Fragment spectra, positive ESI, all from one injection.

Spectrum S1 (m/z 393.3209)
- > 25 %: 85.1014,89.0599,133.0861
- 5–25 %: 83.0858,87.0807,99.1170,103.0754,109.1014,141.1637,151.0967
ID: Ion C21H45O6+, likely [M+H]+ of C21H44O6; structure open. It comes off at 629 s.
Fragment ions: 83.0858 C6H11+ | 85.1014 C6H13+ | 87.0807 C5H11O+ | 99.1170 C7H15+ | 103.0754 C5H11O2+ | 109.1014 C8H13+ | 141.1637 C10H21+ | 151.0967 C6H15O4+

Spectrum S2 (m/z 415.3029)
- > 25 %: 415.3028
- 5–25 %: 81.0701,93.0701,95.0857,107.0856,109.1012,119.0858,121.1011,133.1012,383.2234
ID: Ion C21H44NaO6+, likely [M+Na]+ of C21H44O6; structure open. This ion alone may not settle the call. It comes off at 630 s.
Fragment ions: 81.0701 C6H9+ | 93.0701 C7H9+ | 95.0857 C7H11+ | 107.0856 C8H11+ | 109.1012 C8H13+ | 119.0858 C9H11+ | 121.1011 C9H13+ | 133.1012 C10H13+ | 415.3028 C21H44NaO6+ (precursor)

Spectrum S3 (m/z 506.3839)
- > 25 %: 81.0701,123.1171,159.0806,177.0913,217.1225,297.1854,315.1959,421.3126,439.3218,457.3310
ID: Ion C30H52NO5+, likely [M+NH4]+ of C30H48O5; structure open. It comes off at 632 s.
Fragment ions: 81.0701 C6H9+ | 123.1171 C9H15+ | 159.0806 C11H11O+ | 177.0913 C11H13O2+ | 217.1225 C14H17O2+ | 439.3218 C29H43O3+ (CH9NO2 lost) | 457.3310 C29H45O4+ (CH7NO lost)

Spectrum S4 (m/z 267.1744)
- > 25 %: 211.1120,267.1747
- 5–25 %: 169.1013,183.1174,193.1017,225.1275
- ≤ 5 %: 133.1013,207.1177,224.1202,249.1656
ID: Composition C19H23O+; not identified further. It comes off at 638 s.
Fragment ions: 133.1013 C10H13+ | 169.1013 C13H13+ (C6H10O lost) | 183.1174 C14H15+ (C5H8O lost) | 193.1017 C15H13+ (C4H10O lost) | 207.1177 C16H15+ (C3H8O lost) | 211.1120 C15H15O+ (C4H8 lost) | 225.1275 C16H17O+ (C3H6 lost) | 267.1747 C19H23O+ (precursor)

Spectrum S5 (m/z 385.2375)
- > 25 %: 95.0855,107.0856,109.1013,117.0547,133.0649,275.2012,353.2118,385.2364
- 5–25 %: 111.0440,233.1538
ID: Composition C24H33O4+; not identified further. It comes off at 640 s.
Fragment ions: 95.0855 C7H11+ | 107.0856 C8H11+ | 109.1013 C8H13+ | 111.0440 C6H7O2+ | 117.0547 C5H9O3+ | 133.0649 C9H9O+ | 233.1538 C15H21O2+ | 275.2012 C18H27O2+ | 353.2118 C23H29O3+ (CH4O lost) | 385.2364 C24H33O4+ (precursor)

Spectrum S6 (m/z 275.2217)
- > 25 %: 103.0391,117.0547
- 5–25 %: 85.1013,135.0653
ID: Ion C15H31O4+, likely [M+H]+ of C15H30O4; structure open. It comes off at 644 s.
Fragment ions: 85.1013 C6H13+ | 103.0391 C4H7O3+ | 117.0547 C5H9O3+ | 135.0653 C5H11O4+

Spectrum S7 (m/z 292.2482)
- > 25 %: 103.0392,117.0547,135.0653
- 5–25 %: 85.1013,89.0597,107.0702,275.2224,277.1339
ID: Ion C15H34NO4+, likely [M+NH4]+ of C15H30O4; structure open. It comes off at 644 s.
Fragment ions: 85.1013 C6H13+ | 103.0392 C4H7O3+ | 107.0702 C4H11O3+ | 117.0547 C5H9O3+ | 135.0653 C5H11O4+ | 275.2224 C15H31O4+ (NH3 lost)
Structure candidates for C15H30O4 [M+NH4]+, most likely first: methyl 2-(2-decoxyethoxy)acetate, CCCCCCCCCCOCCOCC(=O)OC: 0.12 | other: 0.88

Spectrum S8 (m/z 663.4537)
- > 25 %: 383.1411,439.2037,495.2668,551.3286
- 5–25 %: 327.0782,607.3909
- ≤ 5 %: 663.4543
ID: Composition C42H64O4P+; not identified further. It comes off at 717 s.
Fragment ions: 327.0782 C18H16O4P+ | 383.1411 C22H24O4P+ | 439.2037 C26H32O4P+ | 495.2668 C30H40O4P+ | 551.3286 C34H48O4P+ | 607.3909 C38H56O4P+ (C4H8 lost) | 663.4543 C42H64O4P+ (precursor)

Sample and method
Source given for the study: Ocean Environmental Samples
Acquired on: Q Exactive
Method: Q Exactive
Data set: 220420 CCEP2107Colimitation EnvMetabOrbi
Tags: Ocean
